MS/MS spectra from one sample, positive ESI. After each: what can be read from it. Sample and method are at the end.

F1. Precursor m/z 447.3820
447.381:100[precursor] 429.371:25[C29H49O2+] 184.073:42 181.085:27[C10H13O3+] 165.091:67[C10H13O2+] 139.075:24[C8H11O2+] 111.116:46[C8H15+] 97.101:69[C7H13+] 85.101:39[C6H13+] 83.085:74[C6H11+] 71.085:74[C5H11+] 69.070:99[C5H9+] 57.070:99[C4H9+] 55.054:53[C4H7+]
Annotation?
The ion is best explained as C29H51O3+. Observed at 4.0 min.

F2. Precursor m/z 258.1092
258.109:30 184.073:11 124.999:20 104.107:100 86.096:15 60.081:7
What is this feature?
Unknown. Observed at 3.8 min.

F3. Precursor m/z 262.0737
262.074:29[precursor] 216.068:44[C9H14NO3S+] 202.053:26[C8H12NO3S+] 174.058:12[C7H12NO2S+] 170.081:100[C8H12NO3+] 130.032:4[C5H8NOS+] 128.052:5[C6H10NS+] 98.060:5[C5H8NO+] 86.006:4[C3H4NS+] 84.044:12[C4H6NO+] 58.995:5[C2H3S+]
Which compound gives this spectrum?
Composition C10H16NO5S+; not identified further. Likely class: Carboxylic acids and derivatives. Confidence 0.97. Observed at 2.5 min.
Structure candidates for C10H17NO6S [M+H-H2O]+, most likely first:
- O=C(O)CCCC(NC(CCS)C(=O)O)C(=O)O: 6%
- CSCCC(NC(CCC(=O)O)C(=O)O)C(=O)O: 4%
- something else: 90%

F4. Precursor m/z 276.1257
276.126:88[precursor] 258.115:13[C12H20NO3S+] 155.106:59[C9H15O2+] 137.096:30[C9H13O+] 122.027:74[C3H8NO2S+] 120.011:40[C3H6NO2S+] 119.085:11[C9H11+] 109.101:100[C8H13+] 95.085:96[C7H11+] 93.070:21[C7H9+] 88.039:17[C3H6NO2+] 76.021:15[C2H6NS+] 74.006:24[C2H4NS+] 67.054:50[C5H7+]
What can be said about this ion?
Composition C12H22NO4S+; not identified further. Likely class: Carboxylic acids and derivatives. Confidence 0.99. Observed at 2.4 min.

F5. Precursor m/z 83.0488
83.049:13[precursor] 55.054:100[C4H7+] 53.039:6[C4H5+]
Best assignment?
Composition C5H7O+; not identified further. Confidence 1.00. Observed at 2.5 min.

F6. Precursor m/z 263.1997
263.200:91[precursor] 245.226:56 147.116:40[C11H15+] 133.101:65[C10H13+] 119.085:73[C9H11+] 109.101:40[C8H13+] 107.085:38[C8H11+] 105.070:75[C8H9+] 95.085:75[C7H11+] 93.070:84[C7H9+] 91.054:73[C7H7+] 81.070:100[C6H9+] 79.054:63[C6H7+] 67.054:79[C5H7+]
Best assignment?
Level 3: related to FA 20:4, with -C3H6 (-42.0470 Da). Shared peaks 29, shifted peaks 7. That gives C17H26O2 ([M+H]+). Suggests C3H6 fewer (shorter chain). The formula is firmer than the structure. Observed at 3.5 min.

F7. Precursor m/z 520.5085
520.506:9[precursor] 282.278:10[C18H36NO+] 264.268:100[C18H34N+] 263.256:4 252.268:8[C17H34N+] 96.080:5[C6H10N+] 82.065:21[C5H8N+] 81.070:5[C6H9+] 79.054:4[C6H7+] 67.054:5[C5H7+] 56.050:5[C3H6N+]
Identity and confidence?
Composition C34H66NO2+; not identified further. Likely class: Sphingolipids. Confidence 1.00. Observed at 3.9 min.

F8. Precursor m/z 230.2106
212.200:47[C13H26NO+] 195.174:64[C13H23O+] 177.163:90[C13H21+] 135.117:30[C10H15+] 121.101:42[C9H13+] 107.085:32[C8H11+] 97.101:56[C7H13+] 97.065:30[C6H9O+] 95.085:48[C7H11+] 83.085:53[C6H11+] 81.070:47[C6H9+] 69.070:100[C5H9+] 57.070:35[C4H9+] 55.054:67[C4H7+]
Annotation?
Likely formula C13H27NO2 ([M+H]+, ion C13H28NO2+). Likely class: Fatty Acyls. Confidence 0.81. Observed at 2.6 min.
Structure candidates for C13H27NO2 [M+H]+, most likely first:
- NC(=O)CCCCCCCCCCCCO (in silico): 7%
- 13-amino-tridecanoic acid, NCCCCCCCCCCCCC(=O)O: 5%
- 12-aminotridecanoic acid, CC(N)CCCCCCCCCCC(=O)O: 5%
- something else: 83%

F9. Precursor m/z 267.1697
267.170:72[precursor] 250.143:52[C14H20NO3+] 179.070:16[C10H11O3+] 166.086:7[C9H12NO2+] 137.059:100[C8H9O2+] 136.075:23[C8H10NO+] 129.102:13[C6H13N2O+] 120.081:21[C8H10N+] 91.054:8[C7H7+] 84.080:11[C5H10N+] 81.070:7[C6H9+] 74.060:18[C3H8NO+] 72.081:72[C4H10N+] 70.065:11[C4H8N+]
Which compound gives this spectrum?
Composition C14H23N2O3+; not identified further. Confidence 1.00. Observed at 1.3 min.

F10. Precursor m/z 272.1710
272.171:100[precursor] 255.144:5[C11H19N4O3+] 175.118:51[C6H15N4O2+] 158.092:8[C6H12N3O2+] 140.081:6[C6H10N3O+] 130.097:5[C5H12N3O+] 116.070:16[C5H10NO2+] 115.086:4[C5H11N2O+] 112.087:7[C5H10N3+] 72.081:6[C4H10N+] 70.065:98[C4H8N+] 60.056:13
Annotation?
Likely formula C11H21N5O3 ([M+H]+, ion C11H22N5O3+). Likely class: Carboxylic acids and derivatives. Confidence 0.97. Observed at 1.1 min.
Structure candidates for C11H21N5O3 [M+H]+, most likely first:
- NC(N)=NCCCC(N)C(=O)N1CCCC1C(=O)O: 34%
- Prolylarginine, N=C(N)NCCCC(NC(=O)C1CCCN1)C(=O)O: 7%
- something else: 59%

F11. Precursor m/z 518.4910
518.491:10[precursor] 280.263:10[C18H34NO+] 264.268:14[C18H34N+] 262.252:100[C18H32N+] 250.252:7[C17H32N+] 104.107:6[C5H14NO+] 96.080:5[C6H10N+] 95.085:5[C7H11+] 82.065:21[C5H8N+] 81.070:5[C6H9+] 79.054:4[C6H7+] 67.054:6[C5H7+] 56.050:4[C3H6N+]
What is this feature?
Composition C34H64NO2+; not identified further. Likely class: Sphingolipids. Confidence 1.00. Observed at 3.8 min.

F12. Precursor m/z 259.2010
259.202:9[precursor] 188.070:10 146.117:29[C7H16NO2+] 146.060:8 130.065:12[C9H8N+] 105.110:9 104.107:5[C5H14NO+] 86.096:100[C5H12N+] 69.070:9[C5H9+]
Which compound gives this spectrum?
Likely formula C13H26N2O3 ([M+H]+, ion C13H27N2O3+). Likely class: Carboxylic acids and derivatives. Confidence 0.98. Observed at 2.4 min.

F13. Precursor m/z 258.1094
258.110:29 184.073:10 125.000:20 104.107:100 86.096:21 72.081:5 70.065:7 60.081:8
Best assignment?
No annotation. Observed at 1.6 min.

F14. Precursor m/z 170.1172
170.117:61[precursor] 142.122:32[C8H16NO+] 135.080:36[C9H11O+] 125.096:84[C8H13O+] 124.112:48[C8H14N+] 107.085:82[C8H11+] 97.101:100[C7H13+] 93.070:22[C7H9+] 93.057:38[C6H7N+•] 92.049:27[C6H6N+] 83.085:74[C6H11+] 79.054:58[C6H7+] 67.054:32[C5H7+] 55.054:90[C4H7+]
What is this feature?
Composition C9H16NO2+; not identified further. Confidence 1.00. Observed at 2.3 min.

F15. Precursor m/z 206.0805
206.080:21[precursor] 189.073:25 188.070:14[C11H10NO2+] 178.048:8 174.054:8[C10H8NO2+] 160.076:14[C10H10NO+] 147.063:12 146.060:88[C9H8NO+] 132.081:7[C9H10N+] 131.049:100[C9H7O+] 130.065:21[C9H8N+] 118.065:20[C8H8N+] 103.054:31[C8H7+] 81.033:21[C5H5O+]
Best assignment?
Composition C11H12NO3+; not identified further. Confidence 1.00. Observed at 2.4 min.

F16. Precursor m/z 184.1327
184.133:100[precursor] 139.111:47[C9H15O+] 138.127:43[C9H16N+] 125.000:37 121.101:80[C9H13+] 97.101:33[C7H13+] 93.070:48[C7H9+] 86.096:53[C5H12N+] 81.070:33[C6H9+] 79.054:23[C6H7+] 72.081:69[C4H10N+] 69.070:54[C5H9+] 57.070:24[C4H9+] 55.054:32[C4H7+]
What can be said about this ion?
Composition C10H18NO2+; not identified further. Confidence 1.00. Observed at 2.4 min.

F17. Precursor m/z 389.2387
258.144:5[C11H20N3O4+] 245.185:7[C12H25N2O3+] 240.134:13[C11H18N3O3+] 173.128:5[C8H17N2O2+] 120.080:6[C8H10N+] 86.096:100[C5H12N+] 84.081:5[C5H10N+] 72.081:8[C4H10N+] 70.065:13[C4H8N+] 69.070:4[C5H9+] 60.044:5[C2H6NO+]
Best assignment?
Likely formula C17H32N4O6 ([M+H]+, ion C17H33N4O6+). Likely class: Polypeptides. Confidence 0.97. Observed at 2.3 min.

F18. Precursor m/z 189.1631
189.163:73[precursor] 171.080:18 161.096:27 145.064:14 133.101:55[C10H13+] 119.085:100[C9H11+] 117.070:20[C9H9+] 107.049:69 105.070:88[C8H9+] 105.033:28 91.054:90[C7H7+] 79.054:18[C6H7+] 72.081:29 67.054:27[C5H7+]
Annotation?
Composition C14H21+; not identified further. Confidence 1.00. Observed at 2.6 min.

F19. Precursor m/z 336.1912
205.097:10[C11H13N2O2+] 204.124:82 177.102:18[C10H13N2O+] 171.113:11[C8H15N2O2+] 166.086:16[C9H12NO2+] 148.061:34 143.118:44[C7H15N2O+] 136.061:98 132.102:6[C6H14NO2+] 120.080:100[C8H10N+] 86.096:60[C5H12N+] 72.081:6[C4H10N+] 70.065:9[C4H8N+] 69.070:9[C5H9+]
Best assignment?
Likely formula C17H25N3O4 ([M+H]+, ion C17H26N3O4+). Confidence 0.96. Observed at 2.4 min.
Structure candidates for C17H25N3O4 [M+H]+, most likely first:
- Gly-Leu-Phe, CC(C)CC(NC(=O)CN)C(=O)NC(Cc1ccccc1)C(=O)O: 9%
- Gly-Phe-Leu, CC(C)CC(NC(=O)C(Cc1ccccc1)NC(=O)CN)C(=O)O: 4%
- something else: 87%

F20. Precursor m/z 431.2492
229.118:9[C10H17N2O4+] 203.139:11[C9H19N2O3+] 201.123:17[C9H17N2O3+] 143.118:4[C7H15N2O+] 129.102:11[C6H13N2O+] 120.080:6[C8H10N+] 102.055:6[C4H8NO2+] 86.096:100[C5H12N+] 84.081:16[C5H10N+] 84.044:9[C4H6NO+] 72.081:12[C4H10N+] 70.065:27[C4H8N+] 69.070:5[C5H9+] 60.045:6[C2H6NO+]
Identity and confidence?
Likely formula C19H34N4O7 ([M+H]+, ion C19H35N4O7+). Confidence 0.93. Observed at 2.3 min.

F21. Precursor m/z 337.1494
223.107:12[C11H15N2O3+] 177.102:7[C10H13N2O+] 129.102:5[C6H13N2O+] 127.050:5[C5H7N2O2+] 120.081:100[C8H10N+] 110.071:8[C5H8N3+] 87.055:5[C3H7N2O+] 86.096:8[C5H12N+] 84.081:12[C5H10N+] 84.044:7[C4H6NO+] 81.033:23[C5H5O+] 72.081:7[C4H10N+] 70.065:32[C4H8N+]
Annotation?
Likely formula C15H20N4O5 ([M+H]+, ion C15H21N4O5+). Confidence 0.97. Observed at 0.8 min.

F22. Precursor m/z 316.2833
316.284:81[precursor] 298.274:16[C18H36NO2+] 280.263:12[C18H34NO+] 106.086:100[C4H12NO2+] 95.085:11[C7H11+] 88.075:70[C4H10NO+] 85.101:16[C6H13+] 81.070:11[C6H9+] 72.044:12[C3H6NO+] 71.085:35[C5H11+] 70.065:43[C4H8N+] 67.054:10[C5H7+] 60.044:78[C2H6NO+] 57.070:68[C4H9+]
What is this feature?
Likely formula C18H37NO3 ([M+H]+, ion C18H38NO3+). Confidence 0.81. Observed at 2.8 min.

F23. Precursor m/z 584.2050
454.142:28[C15H28N5O7S2+] 325.099:100 231.043:33 185.038:15 177.033:24 149.074:24[C5H13N2OS+] 147.058:47[C5H11N2OS+] 129.102:14[C6H13N2O+] 118.032:26[C4H8NOS+] 110.071:55[C5H8N3+] 84.081:30[C5H10N+] 84.044:35[C4H6NO+] 77.005:12[C2H5OS+] 70.065:63[C4H8N+]
Which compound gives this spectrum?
Likely formula C21H37N5O10S2 ([M+H]+, ion C21H38N5O10S2+). Confidence 0.93. Observed at 2.1 min.
Structure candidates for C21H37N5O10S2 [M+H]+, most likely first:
- CC(C)(CO)C(O)C(=O)NCCC(=O)NCCSSCC(NC(=O)CCC(N)C(=O)O)C(=O)NCC(=O)O (in silico): 23%
- something else: 77%

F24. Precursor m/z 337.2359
319.231:43 301.215:100[C20H29O2+] 283.205:30[C20H27O+] 159.116:36[C12H15+] 145.101:31[C11H13+] 131.085:42[C10H11+] 119.085:34[C9H11+] 105.070:43[C8H9+] 95.085:36[C7H11+] 93.070:40[C7H9+] 91.054:38[C7H7+] 81.070:50[C6H9+] 79.054:35[C6H7+] 67.054:53[C5H7+]
Best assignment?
Composition C20H33O4+; not identified further. Confidence 1.00. Observed at 2.6 min.
Structure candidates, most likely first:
- dinoprost, CCCCCC(O)C=CC1C(O)CC(O)C1CC=CCCCC(=O)O as [M+H-H2O]+: 30%
- PGB1, CCCCCC(O)C=CC1=C(CCCCCCC(=O)O)C(=O)CC1 as [M+H]+: 26%
- Prostaglandin F2-alpha 1,11-lactone, CCCCCC(O)C=CC1C2CC(O)C1CC=CCCCC(=O)O2 as [M+H]+: 4%
- something else: 40%

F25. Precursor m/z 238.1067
238.106:28[precursor] 220.096:14[C12H14NO3+] 195.002:15 192.101:100[C11H14NO2+] 174.091:15[C11H12NO+] 156.080:10[C11H10N+] 146.096:11[C10H12N+] 144.080:19[C10H10N+] 132.080:12[C9H10N+] 120.080:20[C8H10N+] 119.073:17[C8H9N+•] 103.054:11[C8H7+] 91.054:11[C7H7+] 84.081:10[C5H10N+]
What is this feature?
Likely formula C12H15NO4 ([M+H]+, ion C12H16NO4+). Likely class: Carboxylic acids and derivatives. Confidence 0.90. Observed at 0.7 min.
Structure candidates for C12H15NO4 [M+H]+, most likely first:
- O=CC(CO)NC(Cc1ccccc1)C(=O)O (in silico): 12%
- something else: 88%

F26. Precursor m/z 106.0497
106.049:5[precursor] 89.042:4 88.039:15[C3H6NO2+] 64.927:6 60.045:100[C2H6NO+]
Which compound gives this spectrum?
Likely formula C3H7NO3 ([M+H]+, ion C3H8NO3+). Likely class: Carboxylic acids and derivatives. Confidence 0.99. Observed at 2.4 min.
Structure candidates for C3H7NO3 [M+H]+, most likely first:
- SERINE, NC(CO)C(=O)O: 41%
- something else: 59%

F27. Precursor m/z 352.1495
187.071:13[C7H11N2O4+] 177.102:16 166.086:25[C9H12NO2+] 159.077:9[C6H11N2O3+] 148.060:6 141.065:14[C6H9N2O2+] 120.080:100[C8H10N+] 110.071:6[C5H8N3+] 102.055:7[C4H8NO2+] 86.096:9[C5H12N+] 84.081:10[C5H10N+] 84.044:15[C4H6NO+] 72.081:11[C4H10N+] 70.065:11[C4H8N+]
Which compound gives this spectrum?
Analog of Glu-Val-Phe (CC(C)C(NC(=O)C(N)CCC(=O)O)C(=O)NC(Cc1ccccc1)C(=O)O); mass difference -42.0470, -C3H6. (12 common, 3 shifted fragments) Ion C16H22N3O6+, neutral C16H21N3O6. The scaffold is a hypothesis. Observed at 1.2 min.

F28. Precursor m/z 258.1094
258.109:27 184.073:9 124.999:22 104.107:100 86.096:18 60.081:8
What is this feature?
Not annotated. Observed at 0.8 min.

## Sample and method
Organism: Mus musculus
Instrument: Q Exactive
Method: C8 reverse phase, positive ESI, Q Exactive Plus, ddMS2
Stomach position: middle
Material: stomach tissue
Time: 12 days
Health: Chagas disease (infected)
Dataset: Mice GIMap Stomach Positive
Repository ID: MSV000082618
